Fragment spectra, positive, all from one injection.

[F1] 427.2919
86.0961 | 111 <C5H12N+>
87.0995 | 21
157.1336 | 51 <C8H17N2O+>
169.1343 | 131 <C9H17N2O+>
183.1517 | 26
185.1652 | 159 <C10H21N2O+>
197.1302 | 28
201.1241 | 20
211.1463 | 28
212.0923 | 21
213.1625 | 23
215.1390 | 1000 <C10H19N2O3+>
216.1436 | 131
229.1558 | 39
247.1693 | 75 <C16H23O2+>
292.2001 | 19
312.1914 | 21
-> Likely formula C21H38N4O5 ([M+H]+, ion C21H39N4O5+). Retention time: 3.9 min.
Structure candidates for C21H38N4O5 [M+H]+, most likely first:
- CC(C)CC(NC(=O)C(N)C(C)C)C(=O)N1CCCC1C(=O)NC(C(=O)O)C(C)C: 0.30
- CCC(C)C(NC(=O)C(N)C(C)C)C(=O)N1CCCC1C(=O)NC(C(=O)O)C(C)C (in silico): 0.06
- CC(C)CC(N)C(=O)NC(C(=O)N1CCCC1C(=O)NC(C(=O)O)C(C)C)C(C)C (in silico): 0.03
- CCC(C)C(N)C(=O)NC(C(=O)N1CCCC1C(=O)NC(C(=O)O)C(C)C)C(C)C (in silico): 0.03
- not listed: 0.58

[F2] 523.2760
86.0956 | 49 <C5H12N+>
102.0551 | 45 <C4H8NO2+>
119.0493 | 44 <C8H7O+>
129.0664 | 36
132.1025 | 133 <C6H14NO2+>
136.0756 | 1000 <C8H10NO+>
137.0793 | 60
173.1276 | 44 <C8H17N2O2+>
188.0711 | 37
190.1241 | 39
195.1105 | 42
197.1288 | 418 <C10H17N2O2+>
198.1346 | 38
201.1229 | 129 <C9H17N2O3+>
229.1199 | 89 <C10H17N2O4+>
235.1454 | 674 <C13H19N2O2+>
236.1470 | 140
243.1351 | 490 <C11H19N2O4+>
261.1461 | 62 <C11H21N2O5+>
263.1390 | 155 <C14H19N2O3+>
392.1812 | 71 <C19H26N3O6+>
409.2469 | 61 <C20H33N4O5+>
-> Likely formula C25H38N4O8 ([M+H]+, ion C25H39N4O8+). Retention time: 3.9 min.

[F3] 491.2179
127.0866 | 69 <C6H11N2O+>
153.0666 | 69 <C7H9N2O2+>
171.0399 | 30
183.1502 | 45 <C10H19N2O+>
185.0920 | 44 <C8H13N2O3+>
191.0848 | 47
199.0720 | 134 <C8H11N2O4+>
213.0878 | 31
217.0645 | 232
229.1192 | 40
229.1556 | 1000 <C11H21N2O3+>
230.1588 | 148
235.0763 | 36
245.0611 | 33
250.1170 | 36
263.0706 | 127
268.0952 | 33
286.1411 | 48
296.1229 | 65
309.1471 | 43 <C12H25N2O5S+>
344.1832 | 42
360.1208 | 44 <C14H22N3O6S+>
-> Likely formula C20H34N4O8S ([M+H]+, ion C20H35N4O8S+). Retention time: 3.5 min.
Structure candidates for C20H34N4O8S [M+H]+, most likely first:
- CC(C)CC(NC(=O)C1CCCN1C(=O)C(CC(=O)O)NC(=O)C(N)CCS(C)=O)C(=O)O (in silico): 0.11
- CCC(C)C(NC(=O)C1CCCN1C(=O)C(CC(=O)O)NC(=O)C(N)CCS(C)=O)C(=O)O (in silico): 0.06
- not listed: 0.83

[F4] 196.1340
91.0546 | 56 <C7H7+>
107.0487 | 49 <C7H7O+ (C4H11NO lost)>
108.0798 | 63 <C7H10N+ (C4H8O2 lost)>
119.0867 | 48 <C9H11+ (C2H7NO2 lost)>
124.0755 | 66 <C7H10NO+ (C4H8O lost)>
125.0831 | 132
126.0910 | 118 <C7H12NO+ (C4H6O lost)>
135.0437 | 71
136.1125 | 213 <C9H14N+ (C2H4O2 lost)>
137.0969 | 65 <C9H13O+ (C2H5NO lost)>
137.1157 | 35
138.0926 | 35
150.0910 | 137 <C9H12NO+ (C2H6O lost)>
152.1085 | 130
154.1232 | 184 <C9H16NO+ (C2H2O lost)>
166.0877 | 231
167.0951 | 412 <C9H13NO2+•>
178.1261 | 56
196.1335 | 1000 <C11H18NO2+ (precursor)>
-> Composition C11H18NO2+; not identified further. Retention time: 4.3 min.

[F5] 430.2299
86.0953 | 130
115.0500 | 151 <C4H7N2O2+>
129.0656 | 108 <C5H9N2O2+>
157.0607 | 224 <C6H9N2O3+>
157.0979 | 63 <C7H13N2O2+>
167.0828 | 107
174.0889 | 241
185.0922 | 143 <C8H13N2O3+>
187.0695 | 71
187.1439 | 147 <C9H19N2O2+>
195.0769 | 53 <C9H11N2O3+>
215.1410 | 288 <C13H17N3+•>
217.1191 | 258 <C9H17N2O4+>
229.1559 | 1000 <C11H21N2O3+>
230.1591 | 177
316.1886 | 61
367.2056 | 50
-> Likely formula C18H31N5O7 ([M+H]+, ion C18H32N5O7+). Retention time: 3.3 min.

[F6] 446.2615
86.0960 | 106 <C5H12N+>
128.1091 | 34
143.1189 | 297 <C7H15N2O+>
144.1220 | 41
171.1136 | 130 <C8H15N2O2+>
172.1183 | 17
173.1290 | 1000 <C8H17N2O2+>
174.1298 | 48
175.1074 | 92 <C7H15N2O3+>
183.1130 | 36
183.1505 | 17
187.1463 | 17
201.1237 | 549 <C9H17N2O3+>
202.0842 | 15
202.1281 | 42
227.1748 | 17
229.1169 | 20
246.1451 | 25
272.1607 | 224 <C12H22N3O4+>
273.1657 | 38
276.1596 | 16
343.2356 | 21
-> Likely formula C19H35N5O7 ([M+H]+, ion C19H36N5O7+). Retention time: 3.4 min.

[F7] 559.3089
86.0964 | 193 <C5H12N+>
102.0546 | 72 <C4H8NO2+>
143.1182 | 1000 <C7H15N2O+>
144.1205 | 92
169.0614 | 73 <C7H9N2O3+>
171.1137 | 932 <C8H15N2O2+>
172.1164 | 127
187.0721 | 305
203.1399 | 138 <C9H19N2O3+>
229.1195 | 90
239.1758 | 77 <C13H23N2O2+>
254.1503 | 201 <C12H20N3O3+>
272.1614 | 95 <C12H22N3O4+>
282.1463 | 151
286.1414 | 81
300.1562 | 307 <C13H22N3O5+>
314.1355 | 194 <C13H20N3O6+>
357.1772 | 466 <C15H25N4O6+>
358.1837 | 81
371.1922 | 139 <C16H27N4O6+>
442.2677 | 230 <C20H36N5O6+>
470.2609 | 78 <C21H36N5O7+ (C3H7NO2 lost)>
-> Likely formula C24H42N6O9 ([M+H]+, ion C24H43N6O9+). Retention time: 3.6 min.

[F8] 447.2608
86.0972 | 45 <C5H12N+>
110.0728 | 35
116.0712 | 39
120.0809 | 361 <C8H10N+>
159.0868 | 29
183.1496 | 40
187.1084 | 1000 <C8H15N2O3+>
188.1109 | 94
233.1649 | 138 <C14H21N2O+>
234.1714 | 28
-> Likely formula C23H34N4O5 ([M+H]+, ion C23H35N4O5+). Retention time: 3.9 min.
Structure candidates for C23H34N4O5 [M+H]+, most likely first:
- CCC(C)C(NC(=O)C(N)Cc1ccccc1)C(=O)N1CCCC1C(=O)NC(C)C(=O)O (in silico): 0.07
- CC(C)CC(NC(=O)C(N)Cc1ccccc1)C(=O)N1CCCC1C(=O)NC(C)C(=O)O (in silico): 0.04
- not listed: 0.89

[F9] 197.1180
77.0373 | 39
79.0543 | 53 <C6H7+>
91.0536 | 319 <C7H7+>
93.0696 | 102 <C7H9+>
95.0487 | 87 <C6H7O+>
105.0688 | 693 <C8H9+ (C3H8O3 lost)>
106.0735 | 87
107.0852 | 384 <C8H11+ (C3H6O3 lost)>
109.0639 | 51 <C7H9O+ (C4H8O2 lost)>
117.0698 | 82 <C9H9+ (C2H8O3 lost)>
119.0470 | 58
119.0862 | 51 <C9H11+ (C2H6O3 lost)>
121.0654 | 62 <C8H9O+ (C3H8O2 lost)>
128.0624 | 72
131.0867 | 46 <C10H11+ (CH6O3 lost)>
133.1013 | 1000 <C10H13+ (CH2O2 + H2O lost)>
134.1043 | 93
135.1176 | 127 <C10H15+ (CH2O3 lost)>
146.0727 | 83
161.0959 | 297 <C11H13O+ (2 H2O lost)>
179.1067 | 378 <C11H15O2+ (H2O lost)>
180.1102 | 46
-> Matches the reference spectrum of Loliolide. Formula C11H16O3, ion [M+H]+, structure CC1(C)CC(O)CC2(C)OC(=O)C=C12. Retention time: 4.4 min.

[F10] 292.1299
84.0440 | 67 <C4H6NO+>
110.0717 | 39
115.0508 | 29
118.0635 | 58
120.0814 | 368 <C8H10N+>
121.0827 | 31
130.0654 | 120 <C9H8N+>
132.0818 | 117 <C9H10N+>
136.0743 | 65
143.0754 | 53
144.0822 | 163
146.0598 | 588 <C9H8NO+>
158.0843 | 30
159.0917 | 158 <C10H11N2+>
166.0858 | 32
170.0599 | 84 <C11H8NO+>
186.0930 | 57
188.0713 | 1000 <C11H10NO2+>
189.0738 | 75
205.0980 | 73 <C11H13N2O2+ (C3H5NO2 lost)>
212.9756 | 28
232.0988 | 39
-> Composition C14H18N3O4+; not identified further. Retention time: 3.3 min.
Structure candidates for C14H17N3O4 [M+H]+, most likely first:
- NC(CO)C(=O)NC(Cc1c[nH]c2ccccc12)C(=O)O: 0.30
- Trp-Ser, NC(Cc1c[nH]c2ccccc12)C(=O)NC(CO)C(=O)O: 0.03
- not listed: 0.67

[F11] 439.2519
105.0686 | 154
107.0855 | 292 <C8H11+>
119.0845 | 237 <C9H11+>
133.1003 | 256 <C10H13+>
145.1017 | 400 <C11H13+>
147.1167 | 387 <C11H15+>
159.1161 | 337 <C12H15+>
161.1325 | 168 <C12H17+>
173.1328 | 201 <C13H17+>
199.1512 | 156 <C12H23S+>
213.1648 | 230 <C16H21+>
215.1781 | 154 <C16H23+>
311.1323 | 222 <C16H23O4S+>
313.1476 | 566 <C16H25O4S+>
323.2745 | 163
325.1475 | 204 <C17H25O4S+>
327.1640 | 302 <C17H27O4S+>
341.2850 | 643 <C24H37O+ (H2O4S lost)>
342.2862 | 202
421.2411 | 1000 <C24H37O4S+ (H2O lost)>
422.2455 | 199
439.2498 | 290 <C24H39O5S+ (precursor)>
-> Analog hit: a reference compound | CC(CCCO)C1CCC2C3C(O)CC4CC(O)CCC4(C)C3CC(O)C12C | [M+H-2H2O]+ | delta +79.9568 | +O3S. Ion formula C24H39O5S+. Suggests sulfate added. Treat the relationship as a lead only. Retention time: 5.4 min.

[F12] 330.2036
83.0596 | 38
86.0965 | 249 <C5H12N+>
95.0854 | 38
101.0698 | 217
110.0707 | 76 <C5H8N3+>
116.0702 | 400 <C5H10NO2+>
121.0638 | 125
124.1117 | 62 <C8H14N+>
126.0550 | 45 <C6H8NO2+>
126.1276 | 73 <C8H16N+>
130.0648 | 44 <C9H8N+>
135.0801 | 353 <C9H11O+>
137.0953 | 61 <C9H13O+>
142.1227 | 212 <C8H16NO+>
143.1190 | 69 <C7H15N2O+>
149.0944 | 51
161.0943 | 73
163.0736 | 182 <C8H9N3O+•>
169.1340 | 45 <C9H17N2O+>
187.1450 | 1000 <C9H19N2O2+>
188.0711 | 181
188.1490 | 132
-> Likely formula C15H27N3O5 ([M+H]+, ion C15H28N3O5+). Retention time: 3.4 min.
Structure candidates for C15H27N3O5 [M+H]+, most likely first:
- Thr-Ile-Pro, CCC(C)C(NC(=O)C(N)C(C)O)C(=O)N1CCCC1C(=O)O: 0.11
- Thr-Leu-Pro, CC(C)CC(NC(=O)C(N)C(C)O)C(=O)N1CCCC1C(=O)O: 0.05
- not listed: 0.84

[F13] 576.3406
86.0961 | 77 <C5H12N+>
120.0799 | 208 <C8H10N+>
166.0860 | 37
169.1333 | 64 <C9H17N2O+>
173.1286 | 241 <C8H17N2O2+>
199.1086 | 28
201.1238 | 123 <C9H17N2O3+>
217.1189 | 1000 <C9H17N2O4+>
218.1217 | 160
229.1153 | 38
233.1658 | 446 <C14H21N2O+>
234.1735 | 57
261.1607 | 411 <C15H21N2O2+>
262.1633 | 65
263.1041 | 28
281.1125 | 87 <C13H17N2O5+>
316.1854 | 100 <C14H26N3O5+>
360.2298 | 28
-> Likely formula C29H45N5O7 ([M+H]+, ion C29H46N5O7+). Class: Polypeptides. Retention time: 4.2 min.
Structure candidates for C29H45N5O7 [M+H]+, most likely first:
- CCC(C)C(NC(=O)C(N)Cc1ccccc1)C(=O)NC(C(=O)N1CCCC1C(=O)NC(C(=O)O)C(C)O)C(C)C (in silico): 0.09
- CC(C)CC(NC(=O)C(N)Cc1ccccc1)C(=O)NC(C(=O)N1CCCC1C(=O)NC(C(=O)O)C(C)O)C(C)C (in silico): 0.03
- not listed: 0.88

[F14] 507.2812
86.0964 | 301 <C5H12N+>
120.0809 | 1000 <C8H10N+>
121.0837 | 125
132.1017 | 93 <C6H14NO2+>
156.0998 | 28
187.1104 | 48
191.1193 | 29
201.1227 | 133 <C9H17N2O3+>
212.0952 | 49
217.0974 | 73 <C12H13N2O2+>
229.1180 | 40
233.1654 | 578 <C14H21N2O+>
234.1675 | 66
235.1075 | 130 <C12H15N2O3+>
247.1313 | 209
248.1329 | 49
261.1585 | 104 <C15H21N2O2+>
263.1031 | 236 <C13H15N2O4+>
331.1778 | 28
333.2047 | 31
376.1944 | 55
394.2000 | 52
-> Likely formula C25H38N4O7 ([M+H]+, ion C25H39N4O7+). Retention time: 4.4 min.

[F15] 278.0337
75.0269 | 55 <C3H7S+>
86.0974 | 141
93.0325 | 53 <C6H5O+>
107.0485 | 147 <C7H7O+>
129.1050 | 61
134.0596 | 107 <C8H8NO+>
135.0451 | 489 <C8H7O2+>
136.0456 | 48
139.0390 | 169 <C7H7O3+>
149.0231 | 54 <C8H5O3+>
151.0647 | 140
152.0710 | 1000 <C8H10NO2+>
153.0756 | 114
214.9979 | 55
232.0263 | 235 <C8H10NO5S+ (CH2O2 lost)>
-> Likely formula C9H11NO7S ([M+H]+, ion C9H12NO7S+). Retention time: 1.0 min.
Structure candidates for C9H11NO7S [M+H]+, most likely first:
- DOPA sulfate, NC(Cc1ccc(O)c(OS(=O)(=O)O)c1)C(=O)O: 0.50
- not listed: 0.50

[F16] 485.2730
86.0962 | 224 <C5H12N+>
87.0560 | 53 <C3H7N2O+>
157.1341 | 171 <C8H17N2O+>
158.1386 | 40
167.0823 | 51 <C8H11N2O2+>
173.0950 | 39
184.1078 | 48 <C8H14N3O2+>
185.1297 | 341 <C9H17N2O2+>
186.0878 | 92 <C7H12N3O3+>
186.1317 | 66
187.1079 | 1000 <C8H15N2O3+>
188.1127 | 93
197.0940 | 79
212.1043 | 51
225.0876 | 189
266.1148 | 40 <C12H16N3O4+>
267.0982 | 287 <C12H15N2O5+>
283.1397 | 71 <C12H19N4O4+>
284.1234 | 101 <C12H18N3O5+>
299.1707 | 82 <C13H23N4O4+>
301.1515 | 129 <C12H21N4O5+>
383.1603 | 39
-> Likely formula C21H36N6O7 ([M+H]+, ion C21H37N6O7+). Class: Polypeptides. Retention time: 3.1 min.
Structure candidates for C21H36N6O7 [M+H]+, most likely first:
- CCC(C)C(N)C(=O)NC(C)C(=O)NC(CC(N)=O)C(=O)N1CCCC1C(=O)NC(C)C(=O)O (in silico): 0.07
- CC(C)CC(N)C(=O)NC(C)C(=O)NC(CC(N)=O)C(=O)N1CCCC1C(=O)NC(C)C(=O)O (in silico): 0.06
- CCC(C)C(NC(=O)C(C)N)C(=O)NC(CC(N)=O)C(=O)N1CCCC1C(=O)NC(C)C(=O)O (in silico): 0.03
- not listed: 0.84

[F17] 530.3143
138.0219 | 159 <C3H8NO3S+>
156.0328 | 1000 <C3H10NO4S+>
157.0357 | 38
158.0298 | 44 <C2H8NO7+>
159.1175 | 15
161.1331 | 11
201.1640 | 12
211.1491 | 12
238.0755 | 11
319.2426 | 24
337.2545 | 67
338.2566 | 19
339.2678 | 14
355.2636 | 65 <C24H35O2+>
356.2676 | 16
492.2773 | 64
493.2826 | 18
494.2914 | 29
510.2883 | 158
511.2905 | 44
512.2899 | 15
-> Likely formula C27H47NO7S ([M+H]+, ion C27H48NO7S+). Class: Steroids and steroid derivatives. Retention time: 5.0 min.
Structure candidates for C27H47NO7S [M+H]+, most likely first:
- CC(CCC(=O)NC(CO)CS(=O)(=O)O)C1CCC2C3C(O)CC4CC(O)CCC4(C)C3CCC12C (in silico): 0.10
- CC(CCC(=O)NC(CO)CS(=O)(=O)O)C1CCC2C3CCC4CC(O)CCC4(C)C3CC(O)C12C: 0.05
- CC(CCC(=O)NCC(O)CS(=O)(=O)O)C1CCC2C3C(O)CC4CC(O)CCC4(C)C3CCC12C (in silico): 0.05
- not listed: 0.80

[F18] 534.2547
86.0962 | 73 <C5H12N+>
101.0711 | 64 <C4H9N2O+>
120.0803 | 67 <C8H10N+>
129.1050 | 79
130.0656 | 168 <C9H8N+>
132.0805 | 70 <C9H10N+>
159.0929 | 53 <C10H11N2+>
173.1293 | 1000 <C8H17N2O2+>
174.1342 | 81
187.1078 | 89 <C8H15N2O3+>
188.0721 | 294 <C11H10NO2+>
189.0741 | 50
201.1238 | 375 <C9H17N2O3+>
202.1243 | 48
205.0981 | 230 <C11H13N2O2+>
215.1406 | 175 <C10H19N2O3+>
229.1214 | 39
270.1253 | 272
298.1177 | 80 <C16H16N3O3+>
316.1289 | 477 <C16H18N3O4+>
317.1321 | 63
330.1714 | 96 <C19H24NO4+>
-> Likely formula C25H35N5O8 ([M+H]+, ion C25H36N5O8+). Retention time: 4.0 min.

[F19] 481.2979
95.0847 | 99 <C7H11+>
107.0852 | 133 <C8H11+>
109.1009 | 146 <C8H13+>
121.1007 | 109 <C9H13+>
135.1169 | 137 <C10H15+>
145.1011 | 93 <C11H13+>
147.1167 | 194 <C11H15+>
149.1331 | 124 <C11H17+>
159.1165 | 131 <C12H15+>
161.1326 | 182 <C12H17+>
175.1480 | 115 <C13H19+>
189.1638 | 153
201.1639 | 280 <C15H21+>
203.1806 | 181
215.1801 | 305 <C16H23+>
229.1960 | 96 <C17H25+>
243.2115 | 124
257.2266 | 113 <C19H29+>
399.3262 | 253 <C27H43O2+ (H2O3S lost)>
400.3283 | 114
401.3414 | 1000 <C27H45O2+ (SO3 lost)>
402.3449 | 286
-> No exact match. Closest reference: CARP toxin, CC(CCCC(CO)COS(=O)(=O)O)C1CCC2C3C(O)CC4CC(O)CCC4(C)C3CC(O)C12C ([M+H-2H2O]+ 497.2931), shifted by -15.9949 (-O). That gives C27H45O5S+. Treat the relationship as a lead only. Retention time: 5.5 min.

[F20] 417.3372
107.0840 | 125
109.1005 | 111 <C8H13+>
119.0849 | 142 <C9H11+>
133.1023 | 193 <C10H13+>
145.1008 | 315 <C11H13+>
147.1162 | 114 <C11H15+>
157.1023 | 114 <C12H13+>
159.1187 | 265
161.1337 | 158 <C12H17+>
173.1318 | 125 <C13H17+>
185.1333 | 164 <C14H17+>
199.1485 | 203 <C15H19+>
213.1638 | 158 <C16H21+>
227.1805 | 173 <C17H23+>
253.1970 | 113
255.2138 | 174
291.2313 | 149 <C19H31O2+>
305.2502 | 164
381.3191 | 114
399.3268 | 1000 <C27H43O2+ (H2O lost)>
400.3310 | 240
417.3351 | 225 <C27H45O3+ (precursor)>
-> Composition C27H45O3+; not identified further. Retention time: 5.5 min.

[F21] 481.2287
86.0967 | 154 <C5H12N+>
102.0535 | 46
120.0809 | 314 <C8H10N+>
128.1065 | 66 <C7H14NO+>
129.1031 | 46 <C6H13N2O+>
136.0759 | 45 <C8H10NO+>
166.0874 | 198 <C9H12NO2+>
173.1286 | 1000 <C8H17N2O2+>
174.1309 | 140
175.0852 | 80
200.0716 | 52 <C12H10NO2+>
201.1225 | 154 <C9H17N2O3+>
202.1269 | 48
215.1396 | 41 <C10H19N2O3+>
219.1490 | 111 <C13H19N2O+>
221.0922 | 91 <C11H13N2O3+>
235.1093 | 99 <C12H15N2O3+>
246.0760 | 103 <C13H12NO4+>
281.1128 | 124 <C13H17N2O5+>
305.1745 | 107
306.1740 | 57
316.1546 | 56 <C18H22NO4+>
-> Likely formula C22H32N4O8 ([M+H]+, ion C22H33N4O8+). Class: Polypeptides. Retention time: 4.0 min.
Structure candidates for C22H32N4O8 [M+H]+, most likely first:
- CC(C)CC(NC(=O)C(N)CO)C(=O)NC(CC(=O)O)C(=O)NC(Cc1ccccc1)C(=O)O (in silico): 0.15
- CCC(C)C(NC(=O)C(N)CO)C(=O)NC(CC(=O)O)C(=O)NC(Cc1ccccc1)C(=O)O (in silico): 0.05
- not listed: 0.80

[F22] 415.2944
86.0957 | 1000 <C5H12N+>
127.0887 | 45
189.1225 | 217 <C8H17N2O3+>
199.1819 | 891 <C11H23N2O+>
200.1858 | 65
227.1762 | 350 <C12H23N2O2+>
228.1832 | 51
302.2126 | 48 <C19H28NO2+>
372.0814 | 66
-> Likely formula C20H38N4O5 ([M+H]+, ion C20H39N4O5+). Retention time: 4.1 min.

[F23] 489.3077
86.0958 | 438 <C5H12N+>
110.0739 | 59
116.0708 | 581 <C5H10NO2+>
117.0728 | 71
120.0806 | 1000 <C8H10N+>
121.0846 | 126
159.0925 | 109 <C10H11N2+>
170.0602 | 92 <C11H8NO+>
195.9654 | 44
199.1819 | 831 <C11H23N2O+>
200.1834 | 184
227.1752 | 668 <C12H23N2O2+>
228.1767 | 101
233.1652 | 62 <C14H21N2O+>
263.1410 | 436 <C14H19N2O3+>
264.1427 | 83
302.1545 | 71
303.1527 | 67
329.2313 | 45 <C18H33O5+>
428.1513 | 97
486.1890 | 349
487.1931 | 130
-> Likely formula C26H40N4O5 ([M+H]+, ion C26H41N4O5+). Retention time: 4.5 min.
Structure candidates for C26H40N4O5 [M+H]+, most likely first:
- CCC(C)C(NC(=O)C(N)CC(C)C)C(=O)NC(Cc1ccccc1)C(=O)N1CCCC1C(=O)O (in silico): 0.07
- CC(C)CC(N)C(=O)NC(CC(C)C)C(=O)NC(Cc1ccccc1)C(=O)N1CCCC1C(=O)O (in silico): 0.07
- not listed: 0.86

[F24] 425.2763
86.0961 | 76 <C5H12N+>
98.0604 | 62 <C5H8NO+>
99.0616 | 13
120.0807 | 166 <C8H10N+>
121.0844 | 20
126.0556 | 125 <C6H8NO2+>
157.1320 | 13
167.1175 | 19
167.1552 | 13
169.1339 | 23
183.1495 | 213 <C10H19N2O+>
184.1488 | 20
195.1120 | 38
211.1448 | 201 <C11H19N2O2+>
212.1456 | 24
213.1207 | 15
215.1399 | 1000 <C10H19N2O3+>
216.1442 | 78
217.1471 | 13
312.1917 | 747 <C15H26N3O4+>
313.1951 | 111
425.2736 | 26 <C21H37N4O5+ (precursor)>
-> Likely formula C21H36N4O5 ([M+H]+, ion C21H37N4O5+). Retention time: 3.7 min.
Structure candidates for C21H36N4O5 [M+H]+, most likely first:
- CCC(C)C(N)C(=O)N1CCCC1C(=O)N1CCCC1C(=O)NC(C(=O)O)C(C)C (in silico): 0.12
- CC(C)CC(N)C(=O)N1CCCC1C(=O)N1CCCC1C(=O)NC(C(=O)O)C(C)C (in silico): 0.08
- not listed: 0.80

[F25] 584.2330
505.3487 | 75
506.3534 | 52
530.2085 | 108
532.1849 | 94
533.1927 | 53
546.2142 | 88
547.2166 | 80
548.2137 | 1000
549.2141 | 392 <C28H31FN6O3P+ (H2FN lost)>
550.2169 | 135
558.0104 | 110
564.2228 | 54
566.2262 | 299
567.2280 | 170
568.2228 | 86
584.2259 | 167
-> Ion C28H33F2N7O3P+; neutral C28H32F2N7O3P, RDBE 16; structure open. Retention time: 5.3 min.

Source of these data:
Species: Kyphosus sandwicensis
Instrument: maXis
Preparation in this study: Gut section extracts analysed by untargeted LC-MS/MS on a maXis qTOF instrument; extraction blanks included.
Material: gut (foregut or midgut)
Setting: farmed
Treatment: Sargassum diet
Study: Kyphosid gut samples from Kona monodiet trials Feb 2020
